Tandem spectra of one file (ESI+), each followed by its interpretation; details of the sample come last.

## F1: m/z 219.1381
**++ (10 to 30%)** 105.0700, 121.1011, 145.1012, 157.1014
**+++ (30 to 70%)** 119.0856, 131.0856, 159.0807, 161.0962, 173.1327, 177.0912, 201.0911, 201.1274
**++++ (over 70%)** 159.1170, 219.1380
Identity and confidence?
Composition C14H19O2+; not identified further. Estimated probability 1.00. Elutes at 7.1 min.

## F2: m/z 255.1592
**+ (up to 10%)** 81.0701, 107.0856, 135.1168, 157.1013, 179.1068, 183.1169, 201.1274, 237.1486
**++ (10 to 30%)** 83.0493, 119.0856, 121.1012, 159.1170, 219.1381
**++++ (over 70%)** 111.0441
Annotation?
C14H23O4+; most likely C14H22O4 as [M+H]+. No structure assigned. Estimated probability 0.98. Elutes at 7.1 min.

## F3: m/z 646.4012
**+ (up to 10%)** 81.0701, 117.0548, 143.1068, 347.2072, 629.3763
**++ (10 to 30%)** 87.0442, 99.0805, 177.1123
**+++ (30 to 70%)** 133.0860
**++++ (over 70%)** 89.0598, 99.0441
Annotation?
C29H60NO14+; most likely C29H56O14 as [M+NH4]+. No structure assigned. Likely class: Carboxylic acids and derivatives. Estimated probability 0.99. Elutes at 6.9 min.
Possible structures for C29H56O14 [M+NH4]+ (probability): C#CCOCCOCCOCCOCCOCCOCCOCCOCCOCCOCCOCCOCCOCCO: 21%; not listed: 79%

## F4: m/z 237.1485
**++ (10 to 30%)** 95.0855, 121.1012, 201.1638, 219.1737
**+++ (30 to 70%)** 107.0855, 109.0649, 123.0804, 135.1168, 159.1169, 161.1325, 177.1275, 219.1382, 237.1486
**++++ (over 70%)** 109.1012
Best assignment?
Composition C14H21O3+; not identified further. Estimated probability 1.00. Elutes at 7.3 min.

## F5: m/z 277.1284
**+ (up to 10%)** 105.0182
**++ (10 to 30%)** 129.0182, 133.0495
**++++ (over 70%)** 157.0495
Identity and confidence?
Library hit: Triethyl citrate; C12H20O7; [M+H]+; C(C)OC(=O)CC(O)(CC(=O)OCC)C(=O)OCC. Belongs to Carboxylic acids and derivatives. Elutes at 7.0 min.

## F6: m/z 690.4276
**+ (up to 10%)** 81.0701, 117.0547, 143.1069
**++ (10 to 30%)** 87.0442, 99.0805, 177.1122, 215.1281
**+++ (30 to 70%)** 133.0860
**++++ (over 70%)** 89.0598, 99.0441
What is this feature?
C31H64NO15+; most likely C31H60O15 as [M+NH4]+. No structure assigned. Likely class: Organooxygen compounds. Estimated probability 0.99. Elutes at 6.9 min.
Possible structures for C31H60O15 [M+NH4]+ (probability): C#CCOCCOCCOCCOCCOCCOCCOCCOCCOCCOCCOCCOCCOCCOCCO: 19%; C=CC(=O)OCCOCCOCCOCCOCCOCCOCCOCCOCCOCCOCCOCCOCCOCC: 6%; not listed: 75%

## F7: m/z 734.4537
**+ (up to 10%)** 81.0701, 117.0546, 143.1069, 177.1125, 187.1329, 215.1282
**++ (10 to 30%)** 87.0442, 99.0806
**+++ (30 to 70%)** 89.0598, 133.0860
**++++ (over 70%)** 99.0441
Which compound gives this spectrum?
C33H68NO16+; most likely C33H64O16 as [M+NH4]+. No structure assigned. Estimated probability 0.97. Elutes at 7.1 min.

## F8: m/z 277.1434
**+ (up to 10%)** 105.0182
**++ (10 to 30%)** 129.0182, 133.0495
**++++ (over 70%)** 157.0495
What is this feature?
Tentative composition C16H21O4+. Estimated probability 0.85. Elutes at 7.0 min.

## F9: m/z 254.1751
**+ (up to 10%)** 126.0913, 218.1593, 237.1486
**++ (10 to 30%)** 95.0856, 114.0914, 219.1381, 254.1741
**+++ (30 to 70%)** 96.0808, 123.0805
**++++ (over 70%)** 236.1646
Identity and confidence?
Composition C14H24NO3+; not identified further. Estimated probability 1.00. Elutes at 7.2 min.

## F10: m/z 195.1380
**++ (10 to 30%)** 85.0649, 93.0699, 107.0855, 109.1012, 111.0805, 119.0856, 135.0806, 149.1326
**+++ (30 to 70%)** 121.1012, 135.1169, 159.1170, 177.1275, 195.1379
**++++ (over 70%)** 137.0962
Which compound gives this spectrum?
Composition C12H19O2+; not identified further. Estimated probability 1.00. Elutes at 6.9 min.

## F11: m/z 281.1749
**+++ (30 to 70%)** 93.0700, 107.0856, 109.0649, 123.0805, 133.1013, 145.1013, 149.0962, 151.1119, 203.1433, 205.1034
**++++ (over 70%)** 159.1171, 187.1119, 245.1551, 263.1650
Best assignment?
Composition C16H25O4+; not identified further. Estimated probability 0.99. Elutes at 7.2 min.

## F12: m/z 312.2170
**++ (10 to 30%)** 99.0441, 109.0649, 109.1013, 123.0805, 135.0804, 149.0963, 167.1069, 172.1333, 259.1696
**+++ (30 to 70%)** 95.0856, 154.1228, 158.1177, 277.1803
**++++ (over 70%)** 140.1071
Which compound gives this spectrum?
Composition C17H30NO4+; not identified further. Estimated probability 0.99. Elutes at 7.2 min.

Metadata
Source given for the study: environmental samples
MS platform: Q Exactive
Study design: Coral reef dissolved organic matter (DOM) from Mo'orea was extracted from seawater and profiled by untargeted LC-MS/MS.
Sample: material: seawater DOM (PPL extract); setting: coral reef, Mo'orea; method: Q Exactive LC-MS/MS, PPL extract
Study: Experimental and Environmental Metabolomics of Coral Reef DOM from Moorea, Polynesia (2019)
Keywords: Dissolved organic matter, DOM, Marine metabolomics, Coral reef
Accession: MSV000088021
